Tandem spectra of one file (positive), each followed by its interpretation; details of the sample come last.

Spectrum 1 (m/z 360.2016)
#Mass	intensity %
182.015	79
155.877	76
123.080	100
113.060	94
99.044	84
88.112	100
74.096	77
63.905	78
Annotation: Composition C17H30NO7+; not identified further. Another ion of the same compound would help confirm this. Estimated probability 0.96. It comes off at 1.9 min. CE 30.
Peaks: 74.096: C4H12N+; 88.112: C5H14N+; 99.044: C5H7O2+; 113.060: C6H9O2+; 123.080: C8H11O+

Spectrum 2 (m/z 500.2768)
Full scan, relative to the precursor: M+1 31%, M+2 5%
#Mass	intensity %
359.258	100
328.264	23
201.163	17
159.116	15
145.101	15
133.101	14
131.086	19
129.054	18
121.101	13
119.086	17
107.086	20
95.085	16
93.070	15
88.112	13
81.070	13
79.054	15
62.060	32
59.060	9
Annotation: [M+H]+ of LPE 20:5, C25H42NO7P (rule-based lipid annotation). It comes off at 1.9 min. CE 30.
Peaks: 62.060: C2H8NO+; 79.054: C6H7+; 81.070: C6H9+; 88.112: C5H14N+; 93.070: C7H9+; 95.085: C7H11+; 107.086: C8H11+; 119.086: C9H11+; 121.101: C9H13+; 129.054: C6H9O3+; 131.086: C10H11+; 133.101: C10H13+; 145.101: C11H13+; 159.116: C12H15+; 201.163: C15H21+; 328.264: C22H34NO+; 359.258: C23H35O3+

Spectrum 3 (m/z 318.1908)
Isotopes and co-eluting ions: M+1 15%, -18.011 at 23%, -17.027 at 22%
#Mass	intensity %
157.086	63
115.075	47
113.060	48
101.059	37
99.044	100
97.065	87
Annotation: Ion C15H28NO6+, likely [M+NH4]+ of C15H24O6; structure open. Estimated probability 0.91. It comes off at 1.9 min. CE 30.
Peaks: 97.065: C6H9O+; 99.044: C5H7O2+; 101.059: C5H9O2+; 113.060: C6H9O2+; 115.075: C6H11O2+; 157.086: C8H13O3+

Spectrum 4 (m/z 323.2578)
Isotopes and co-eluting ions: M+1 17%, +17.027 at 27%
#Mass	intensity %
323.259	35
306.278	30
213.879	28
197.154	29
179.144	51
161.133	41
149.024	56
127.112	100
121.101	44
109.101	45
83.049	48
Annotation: Composition C20H35O3+; not identified further. Estimated probability 0.99. It comes off at 1.9 min. CE 30.
Peaks: 83.049: C5H7O+; 109.101: C8H13+; 121.101: C9H13+; 127.112: C8H15O+; 161.133: C12H17+; 179.144: C12H19O+; 197.154: C12H21O2+; 323.259: C20H35O3+ (precursor)

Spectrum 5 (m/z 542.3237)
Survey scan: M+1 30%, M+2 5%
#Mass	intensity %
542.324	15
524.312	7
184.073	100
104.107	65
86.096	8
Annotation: [M+H]+ of LPC 20:5, C28H48NO7P (rule-based lipid annotation). It comes off at 1.9 min. CE 30.
Peaks: 86.096: C5H12N+; 104.107: C5H14NO+; 184.073: C5H15NO4P+; 524.312: C28H47NO6P+ (H2O lost); 542.324: C28H49NO7P+ (precursor)

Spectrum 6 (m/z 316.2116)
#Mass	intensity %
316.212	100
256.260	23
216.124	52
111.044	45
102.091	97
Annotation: Composition C16H30NO5+; not identified further. Estimated probability 0.92. It comes off at 1.9 min. CE 30.
Chance of each structure for C16H29NO5 [M+H]+: 37% COC(=O)CCC(=O)OCCN1C(C)(C)CC(O)CC1(C)C; 63% not listed
Peaks: 102.091: C5H12NO+; 111.044: C6H7O2+; 216.124: C10H18NO4+; 316.212: C16H30NO5+ (precursor)

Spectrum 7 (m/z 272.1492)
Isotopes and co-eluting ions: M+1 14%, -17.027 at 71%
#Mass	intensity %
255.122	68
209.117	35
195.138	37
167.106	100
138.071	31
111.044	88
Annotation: Composition C13H22NO5+; not identified further. Estimated probability 0.99. It comes off at 1.9 min. CE 30.
Peaks: 111.044: C6H7O2+; 167.106: C10H15O2+; 195.138: C12H19O2+ (CH3NO3 lost); 209.117: C12H17O3+ (CH5NO2 lost); 255.122: C13H19O5+ (NH3 lost)

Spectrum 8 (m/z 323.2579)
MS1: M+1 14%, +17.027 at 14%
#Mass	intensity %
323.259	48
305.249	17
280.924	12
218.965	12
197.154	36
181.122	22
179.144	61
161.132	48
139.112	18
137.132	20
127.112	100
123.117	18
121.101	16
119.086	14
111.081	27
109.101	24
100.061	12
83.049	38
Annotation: Composition C20H35O3+; not identified further. Estimated probability 1.00. It comes off at 1.8 min. CE 30.
Peaks: 83.049: C5H7O+; 109.101: C8H13+; 111.081: C7H11O+; 119.086: C9H11+; 121.101: C9H13+; 123.117: C9H15+; 127.112: C8H15O+; 137.132: C10H17+; 139.112: C9H15O+; 161.132: C12H17+; 179.144: C12H19O+; 181.122: C11H17O2+; 197.154: C12H21O2+; 323.259: C20H35O3+ (precursor)

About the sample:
Source: Caenorhabditis elegans
Acquired on: Thermo Orbitrap ID-X Tribrid
Time: day 1 adult
Genotype: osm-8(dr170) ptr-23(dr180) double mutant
Medium: NGM plates with OP50, 51 mM NaCl
Material: whole worms (day 1 adults)
Method: positive mode lipidomics, C18
Sample: sample source: C.Elegans tissue
Title: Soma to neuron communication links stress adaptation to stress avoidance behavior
